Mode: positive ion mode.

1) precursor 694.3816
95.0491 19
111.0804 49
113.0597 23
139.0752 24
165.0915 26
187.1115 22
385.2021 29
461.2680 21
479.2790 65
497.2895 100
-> Level 3: C36H52O12 | [M+NH4]+ | Cucurbitacine I glucoside or isomer | CC(C)(O)C=CC(=O)C(C)(O)C1C(O)CC2(C)C3CC=C4C(C=C(OC5OC(CO)C(O)C(O)C5O)C(=O)C4(C)C)C3(C)C(=O)CC12C. (Steroids and steroid derivatives). Eluted at 186 s.
Assigned peaks: 111.0804 C7H11O+; 113.0597 C6H9O2+; 139.0752 C8H11O2+; 165.0915 C10H13O2+; 385.2021 C23H29O5+; 497.2895 C30H41O6+

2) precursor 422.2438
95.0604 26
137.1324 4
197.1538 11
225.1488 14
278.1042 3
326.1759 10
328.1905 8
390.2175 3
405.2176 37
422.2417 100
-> Tentative composition C25H32N3O3+. (p = 0.88). Eluted at 194 s.
Assigned peaks: 95.0604 C5H7N2+; 137.1324 C10H17+; 197.1538 C12H21O2+; 225.1488 C13H21O3+; 326.1759 C20H24NO3+ loss of C5H8N2; 328.1905 C20H26NO3+ loss of C5H6N2; 390.2175 C24H28N3O2+ loss of CH4O; 405.2176 C25H29N2O3+ loss of NH3; 422.2417 precursor

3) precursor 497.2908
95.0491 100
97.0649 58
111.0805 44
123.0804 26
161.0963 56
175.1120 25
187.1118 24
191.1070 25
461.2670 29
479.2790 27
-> Ion formula C30H41O6+; adduct and structure open. Likely class: Steroids and steroid derivatives. (p = 1.00). Eluted at 218 s.
Assigned peaks: 95.0491 C6H7O+; 97.0649 C6H9O+; 111.0805 C7H11O+; 123.0804 C8H11O+; 161.0963 C11H13O+; 175.1120 C12H15O+; 187.1118 C13H15O+; 191.1070 C12H15O2+; 461.2670 C30H37O4+ loss of 2 H2O; 479.2790 C30H39O5+ loss of H2O

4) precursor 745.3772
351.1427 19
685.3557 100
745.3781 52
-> Ion formula C38H58NaO13+; adduct and structure open. (p = 0.94). Eluted at 225 s.
Ranked candidates for C38H58O13 [M+Na]+: Arvenin II, CC(=O)OC(C)(C)CCC(=O)C(C)(O)C1C(O)CC2(C)C3CC=C4C(CC(OC5OC(CO)C(O)C(O)C5O)C(=O)C4(C)C)C3(C)C(=O)CC12C: 0.32; CC(=O)OC(C)(C)CCC(=O)C(C)(O)C1C(OC2OC(CO)C(O)C(O)C2O)CC2(C)C3CC=C4C(CC(O)C(=O)C4(C)C)C3(C)C(=O)CC12C (in silico): 0.03; CC(=O)OC1CC2(C)C3CC=C4C(CC(OC5OC(CO)C(O)C(O)C5O)C(=O)C4(C)C)C3(C)C(=O)CC2(C)C1C(C)(O)C(=O)CCC(C)(C)O (in silico): 0.03; not listed: 0.62
Assigned peaks: 685.3557 C36H54NaO11+ loss of C2H4O2; 745.3781 precursor

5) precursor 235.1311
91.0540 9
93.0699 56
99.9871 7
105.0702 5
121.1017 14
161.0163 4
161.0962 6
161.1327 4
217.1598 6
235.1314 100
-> Ion formula C12H20NaO3+; adduct and structure open. This ion alone may not settle the call. (p = 0.96). Eluted at 246 s.
Assigned peaks: 91.0540 C7H7+; 93.0699 C7H9+; 105.0702 C8H9+; 121.1017 C9H13+; 161.0962 C11H13O+ loss of CH7NaO2; 161.1327 C12H17+ loss of H3NaO3; 235.1314 precursor

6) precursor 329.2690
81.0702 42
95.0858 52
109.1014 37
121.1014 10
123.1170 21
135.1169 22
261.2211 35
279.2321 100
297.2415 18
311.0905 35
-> Likely formula C19H36O4 ([M+H]+, ion C19H37O4+). (p = 0.85). Eluted at 261 s.
Assigned peaks: 81.0702 C6H9+; 95.0858 C7H11+; 109.1014 C8H13+; 121.1014 C9H13+; 123.1170 C9H15+; 135.1169 C10H15+; 261.2211 C18H29O+ loss of CH8O3; 279.2321 C18H31O2+ loss of CH6O2; 297.2415 C18H33O3+ loss of CH4O

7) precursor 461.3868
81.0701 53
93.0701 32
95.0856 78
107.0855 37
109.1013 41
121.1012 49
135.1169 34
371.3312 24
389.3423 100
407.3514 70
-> Likely formula C26H52O6 ([M+H]+, ion C26H53O6+). (p = 0.92). Eluted at 301 s.
Ranked candidates for C26H52O6 [M+H]+: 2,16,17,21-tetrahydroxyhexacosanoic acid, CCCCCC(O)CCCC(O)C(O)CCCCCCCCCCCCCC(O)C(=O)O: 0.11; [1,2,2,3,3-pentakis(hydroxymethyl)cycloicosyl]methanol, OCC1(CO)CCCCCCCCCCCCCCCCCC(CO)(CO)C1(CO)CO: 0.03; not listed: 0.86
Assigned peaks: 81.0701 C6H9+; 93.0701 C7H9+; 95.0856 C7H11+; 107.0855 C8H11+; 109.1013 C8H13+; 121.1012 C9H13+; 135.1169 C10H15+; 371.3312 C26H43O+ loss of H10O5; 389.3423 C26H45O2+ loss of H8O4; 407.3514 C26H47O3+ loss of 3 H2O

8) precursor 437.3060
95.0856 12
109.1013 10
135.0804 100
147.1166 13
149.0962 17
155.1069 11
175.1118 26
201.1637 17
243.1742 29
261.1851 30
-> Ion formula C29H41O3+; adduct and structure open. (p = 0.97). Eluted at 305 s.
Assigned peaks: 95.0856 C7H11+; 109.1013 C8H13+; 135.0804 C9H11O+; 147.1166 C11H15+; 149.0962 C10H13O+; 155.1069 C9H15O2+; 175.1118 C12H15O+; 201.1637 C15H21+; 243.1742 C17H23O+; 261.1851 C17H25O2+

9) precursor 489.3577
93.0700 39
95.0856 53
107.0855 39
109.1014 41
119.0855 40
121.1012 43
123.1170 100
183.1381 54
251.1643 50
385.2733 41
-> Ion formula C30H49O5+; adduct and structure open. (p = 1.00). Eluted at 306 s.
Assigned peaks: 93.0700 C7H9+; 95.0856 C7H11+; 107.0855 C8H11+; 109.1014 C8H13+; 119.0855 C9H11+; 121.1012 C9H13+; 123.1170 C9H15+; 183.1381 C11H19O2+; 251.1643 C15H23O3+; 385.2733 C25H37O3+

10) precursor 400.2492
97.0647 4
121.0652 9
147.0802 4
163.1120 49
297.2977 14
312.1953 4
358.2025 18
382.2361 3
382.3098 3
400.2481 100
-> Tentative composition C24H34NO4+. (p = 0.73). Eluted at 307 s.
Assigned peaks: 97.0647 C6H9O+; 121.0652 C8H9O+; 147.0802 C10H11O+; 163.1120 C11H15O+; 312.1953 C20H26NO2+ loss of C4H8O2; 358.2025 C21H28NO4+ loss of C3H6; 382.2361 C24H32NO3+ loss of H2O; 400.2481 precursor

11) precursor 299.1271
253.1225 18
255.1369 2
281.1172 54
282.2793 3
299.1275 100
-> Ion formula C18H19O4+; adduct and structure open. (p = 0.96). Eluted at 307 s.
Ranked candidates for C18H18O4 [M+H]+: Cc1c2c(cc3c1C(C)(C)C(=O)O3)C=C(C(C)C)C(=O)C2=O: 0.05; Cc1cc2c(cc1O)C13CCC(OC1=O)C(C)(C)C3=CC2=O (in silico): 0.04; Cc1cc2c(c3c1OC(O)C3O)-c1ccc(O)c(C)c1CC2: 0.04; not listed: 0.87
Assigned peaks: 253.1225 C17H17O2+ loss of CH2O2; 281.1172 C18H17O3+ loss of H2O; 299.1275 precursor

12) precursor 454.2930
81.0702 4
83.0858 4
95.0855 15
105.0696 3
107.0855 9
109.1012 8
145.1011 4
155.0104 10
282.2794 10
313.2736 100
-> [M+H]+ of LPE 16:0, C21H44NO7P (rule-based lipid annotation). Eluted at 309 s.
Assigned peaks: 81.0702 C6H9+; 95.0855 C7H11+; 107.0855 C8H11+; 109.1012 C8H13+; 145.1011 C11H13+; 155.0104 C3H8O5P+; 282.2794 C18H36NO+; 313.2736 C19H37O3+

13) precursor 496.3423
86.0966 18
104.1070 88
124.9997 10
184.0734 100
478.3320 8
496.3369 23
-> C24H51NO7P, seen as [M]+: LPC 16:0. Branching and the place of the chain on the backbone are not determined. (lysophosphatidylcholine). Eluted at 311 s.
Assigned peaks: 86.0966 C5H12N+; 104.1070 C5H14NO+; 124.9997 C2H6O4P+; 184.0734 C5H15NO4P+; 496.3369 precursor

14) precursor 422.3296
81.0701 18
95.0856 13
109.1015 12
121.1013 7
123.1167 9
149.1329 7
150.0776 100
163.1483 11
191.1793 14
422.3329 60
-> [M]+ of C26H40N5. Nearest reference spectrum Agelasine E, C1(=C)CCCC(C)(C)C1CCC(C)=CCCC(C)=CCn1c[n+](C)c2ncnc(N)c21; the fit is partial, so an isomer is as likely. (Lipids and lipid-like molecules > Prenol lipids). Eluted at 314 s.
Assigned peaks: 81.0701 C6H9+; 95.0856 C7H11+; 109.1015 C8H13+; 121.1013 C9H13+; 123.1167 C9H15+; 149.1329 C11H17+; 150.0776 C6H8N5+; 163.1483 C12H19+; 422.3329 precursor

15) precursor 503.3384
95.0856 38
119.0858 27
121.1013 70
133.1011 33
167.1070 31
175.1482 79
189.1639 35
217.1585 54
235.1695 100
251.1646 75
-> Ion formula C30H47O6+; adduct and structure open. (p = 1.00). Eluted at 320 s.
Assigned peaks: 95.0856 C7H11+; 119.0858 C9H11+; 121.1013 C9H13+; 133.1011 C10H13+; 167.1070 C10H15O2+; 175.1482 C13H19+; 189.1639 C14H21+; 217.1585 C15H21O+; 235.1695 C15H23O2+; 251.1646 C15H23O3+

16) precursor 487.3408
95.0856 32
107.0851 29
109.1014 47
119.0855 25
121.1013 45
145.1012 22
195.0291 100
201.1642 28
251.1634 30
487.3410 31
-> Ion formula C30H47O5+; adduct and structure open. (p = 0.99). Eluted at 324 s.
Assigned peaks: 95.0856 C7H11+; 107.0851 C8H11+; 109.1014 C8H13+; 119.0855 C9H11+; 121.1013 C9H13+; 145.1012 C11H13+; 195.0291 C9H7O5+; 201.1642 C15H21+; 251.1634 C15H23O3+; 487.3410 precursor

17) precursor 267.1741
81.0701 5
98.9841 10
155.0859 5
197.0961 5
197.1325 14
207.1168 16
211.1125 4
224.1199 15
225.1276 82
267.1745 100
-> Ion formula C19H23O+; adduct and structure open. (p = 0.96). Eluted at 324 s.
Assigned peaks: 81.0701 C6H9+; 155.0859 C12H11+; 197.0961 C14H13O+ loss of C5H10; 197.1325 C15H17+ loss of C4H6O; 207.1168 C16H15+ loss of C3H8O; 211.1125 C15H15O+ loss of C4H8; 224.1199 C16H16O+•; 225.1276 C16H17O+ loss of C3H6; 267.1745 precursor

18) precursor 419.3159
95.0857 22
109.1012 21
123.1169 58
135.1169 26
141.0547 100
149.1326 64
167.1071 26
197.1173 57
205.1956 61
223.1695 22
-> Ion formula C26H43O4+; adduct and structure open. (p = 0.99). Eluted at 326 s.
Assigned peaks: 95.0857 C7H11+; 109.1012 C8H13+; 123.1169 C9H15+; 135.1169 C10H15+; 141.0547 C7H9O3+; 149.1326 C11H17+; 167.1071 C10H15O2+; 197.1173 C11H17O3+; 205.1956 C15H25+; 223.1695 C14H23O2+

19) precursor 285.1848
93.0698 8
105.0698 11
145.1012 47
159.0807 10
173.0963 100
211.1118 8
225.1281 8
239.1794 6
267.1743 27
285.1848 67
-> Ion formula C19H25O2+; adduct and structure open. (p = 1.00). Eluted at 326 s.
Assigned peaks: 93.0698 C7H9+; 105.0698 C8H9+; 145.1012 C11H13+; 159.0807 C11H11O+; 173.0963 C12H13O+; 211.1118 C15H15O+ loss of C4H10O; 225.1281 C16H17O+ loss of C3H8O; 239.1794 C18H23+ loss of CH2O2; 267.1743 C19H23O+ loss of H2O; 285.1848 precursor

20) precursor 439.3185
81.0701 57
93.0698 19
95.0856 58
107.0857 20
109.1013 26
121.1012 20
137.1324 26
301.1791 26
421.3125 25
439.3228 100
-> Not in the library, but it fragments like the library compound (CC(=CCCC(C)C1CCC2(C)C3=CCC4C(C)(C)C(=O)CCC4(C)C3CCC12C)C(=O)O) offset by -16.0313 = -CH4. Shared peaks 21, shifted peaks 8. So [M+H]+ of C29H42O3. The link is tentative. Eluted at 328 s.
Assigned peaks: 81.0701 C6H9+; 93.0698 C7H9+; 95.0856 C7H11+; 107.0857 C8H11+; 109.1013 C8H13+; 121.1012 C9H13+; 137.1324 C10H17+; 439.3228 precursor

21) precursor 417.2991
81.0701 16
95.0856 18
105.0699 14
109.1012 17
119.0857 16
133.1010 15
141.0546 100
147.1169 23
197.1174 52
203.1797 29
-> Ion formula C26H41O4+; adduct and structure open. (p = 0.99). Eluted at 331 s.
Assigned peaks: 81.0701 C6H9+; 95.0856 C7H11+; 105.0699 C8H9+; 109.1012 C8H13+; 119.0857 C9H11+; 133.1010 C10H13+; 141.0546 C7H9O3+; 147.1169 C11H15+; 197.1174 C11H17O3+; 203.1797 C15H23+

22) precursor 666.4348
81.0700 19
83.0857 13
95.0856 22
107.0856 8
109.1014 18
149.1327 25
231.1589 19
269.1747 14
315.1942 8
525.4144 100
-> Ion formula C33H65NO10P+; adduct and structure open. Likely class: Glycerophospholipids. (p = 1.00). Eluted at 332 s.
Assigned peaks: 81.0700 C6H9+; 83.0857 C6H11+; 95.0856 C7H11+; 107.0856 C8H11+; 109.1014 C8H13+; 149.1327 C11H17+; 231.1589 C12H23O4+; 269.1747 C15H25O4+; 525.4144 C31H57O6+

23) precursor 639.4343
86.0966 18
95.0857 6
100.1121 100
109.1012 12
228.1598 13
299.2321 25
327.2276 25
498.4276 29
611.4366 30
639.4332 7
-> Likely formula C33H58N4O8 ([M+H]+, ion C33H59N4O8+). Likely class: Peptidomimetics. (p = 0.95). Eluted at 333 s.
Ranked candidates for C33H58N4O8 [M+H]+: Sporidesmolide-I, CC(C)CC1N=C(O)C(C(C)C)N=C(O)C(C(C)C)OC(=O)C(CC(C)C)N(C)C(=O)C(C(C)C)N=C(O)C(C(C)C)OC1=O: 0.30; CC(C)CC1NC(=O)C(C(C)C)NC(=O)CC(C)COC(=O)C(CC(C)C)N(C)C(=O)C(C(C)C)NC(=O)C(C(C)C)OC1=O: 0.15; not listed: 0.55
Assigned peaks: 86.0966 C5H12N+; 95.0857 C7H11+; 100.1121 C6H14N+; 109.1012 C8H13+; 228.1598 C12H22NO3+; 299.2321 C16H31N2O3+; 327.2276 C17H31N2O4+; 498.4276 C28H56N3O4+; 611.4366 C32H59N4O7+ loss of CO; 639.4332 precursor

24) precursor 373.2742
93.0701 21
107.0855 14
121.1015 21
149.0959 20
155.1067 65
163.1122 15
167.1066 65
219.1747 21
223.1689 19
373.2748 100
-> Ion formula C24H37O3+; adduct and structure open. (p = 1.00). Eluted at 333 s.
Assigned peaks: 93.0701 C7H9+; 107.0855 C8H11+; 121.1015 C9H13+; 149.0959 C10H13O+; 155.1067 C9H15O2+; 163.1122 C11H15O+; 167.1066 C10H15O2+; 219.1747 C15H23O+; 223.1689 C14H23O2+; 373.2748 precursor

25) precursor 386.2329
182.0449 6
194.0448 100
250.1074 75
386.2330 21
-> Likely formula C23H31NO4 ([M+H]+, ion C23H32NO4+). (p = 0.72). Eluted at 334 s.
Assigned peaks: 182.0449 C8H8NO4+; 194.0448 C9H8NO4+; 250.1074 C13H16NO4+; 386.2330 precursor

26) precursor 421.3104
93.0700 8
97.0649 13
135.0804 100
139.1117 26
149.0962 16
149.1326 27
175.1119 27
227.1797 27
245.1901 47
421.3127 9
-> Tentative composition C29H41O2+. (p = 0.81). Eluted at 335 s.
Assigned peaks: 93.0700 C7H9+; 97.0649 C6H9O+; 135.0804 C9H11O+; 139.1117 C9H15O+; 149.0962 C10H13O+; 149.1326 C11H17+; 175.1119 C12H15O+; 227.1797 C17H23+; 245.1901 C17H25O+; 421.3127 precursor

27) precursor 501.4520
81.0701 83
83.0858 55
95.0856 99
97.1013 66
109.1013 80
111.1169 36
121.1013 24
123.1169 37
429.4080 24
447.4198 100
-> Likely formula C30H60O5 ([M+H]+, ion C30H61O5+). (p = 0.98). Eluted at 336 s.
Ranked candidates for C30H60O5 [M+H]+: 15,28,30-trihydroxytriacontanoic acid, O=C(O)CCCCCCCCCCCCCC(O)CCCCCCCCCCCCC(O)CCO: 0.06; 2-[2,2,3,3-tetrakis(2-hydroxyethyl)cycloicosyl]ethanol, OCCC1CCCCCCCCCCCCCCCCCC(CCO)(CCO)C1(CCO)CCO: 0.04; not listed: 0.90
Assigned peaks: 81.0701 C6H9+; 83.0858 C6H11+; 95.0856 C7H11+; 97.1013 C7H13+; 109.1013 C8H13+; 111.1169 C8H15+; 121.1013 C9H13+; 123.1169 C9H15+; 429.4080 C30H53O+ loss of H8O4; 447.4198 C30H55O2+ loss of 3 H2O

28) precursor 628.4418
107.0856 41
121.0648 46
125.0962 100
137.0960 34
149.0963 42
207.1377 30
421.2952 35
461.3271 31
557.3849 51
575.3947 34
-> Likely formula C34H58O9 ([M+NH4]+, ion C34H62NO9+). (p = 0.99). Eluted at 338 s.
Ranked candidates for C34H58O9 [M+NH4]+: CCC(C(=O)C(C)C(O)C(C)C1OC(O)(CC(=O)O)C(C)CC1C)C1OC(C)(C23OC(CC)C(CC)(CC2C)O3)CC1C: 0.07; CCC(=O)C(C)C1OC2(CCC(C)(C3CCC(CC)(C4OC(C5OC(O)(CO)C(C)CC5C)CC4C)O3)O2)CC(O)C1C: 0.06; not listed: 0.87
Assigned peaks: 107.0856 C8H11+; 121.0648 C8H9O+; 125.0962 C8H13O+; 137.0960 C9H13O+; 149.0963 C10H13O+; 207.1377 C13H19O2+; 421.2952 C25H41O5+; 557.3849 C34H53O6+ loss of H9NO3; 575.3947 C34H55O7+ loss of 2 H2O + NH3

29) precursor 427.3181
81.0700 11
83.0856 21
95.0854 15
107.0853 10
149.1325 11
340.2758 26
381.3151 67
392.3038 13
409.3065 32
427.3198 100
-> Likely formula C28H42O3 ([M+H]+, ion C28H43O3+). (p = 0.93). Eluted at 340 s.
Ranked candidates for C28H42O3 [M+H]+: CC1(C)CCCC2(C)C1CCC1(C)C3CCC4(C)CCC(C(=O)O)CC4C3=CC(=O)C12: 0.31; not listed: 0.69
Assigned peaks: 81.0700 C6H9+; 83.0856 C6H11+; 95.0854 C7H11+; 107.0853 C8H11+; 149.1325 C11H17+; 340.2758 C24H36O+•; 381.3151 C27H41O+ loss of CH2O2; 427.3198 precursor

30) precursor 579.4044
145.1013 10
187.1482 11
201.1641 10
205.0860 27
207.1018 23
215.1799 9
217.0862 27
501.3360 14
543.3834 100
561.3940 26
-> Tentative composition C37H55O5+. (p = 0.59). Eluted at 342 s.
Assigned peaks: 145.1013 C11H13+; 187.1482 C14H19+; 201.1641 C15H21+; 205.0860 C12H13O3+; 207.1018 C12H15O3+; 215.1799 C16H23+; 217.0862 C13H13O3+; 501.3360 C34H45O3+ loss of C3H10O2; 543.3834 C37H51O3+ loss of 2 H2O; 561.3940 C37H53O4+ loss of H2O

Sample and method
Source: Cucumis melo
Instrument: Q Exactive
Treatment: Bacillus FZB42
Material: root
Data set: bacterized plants
Keywords: Bacterized plants
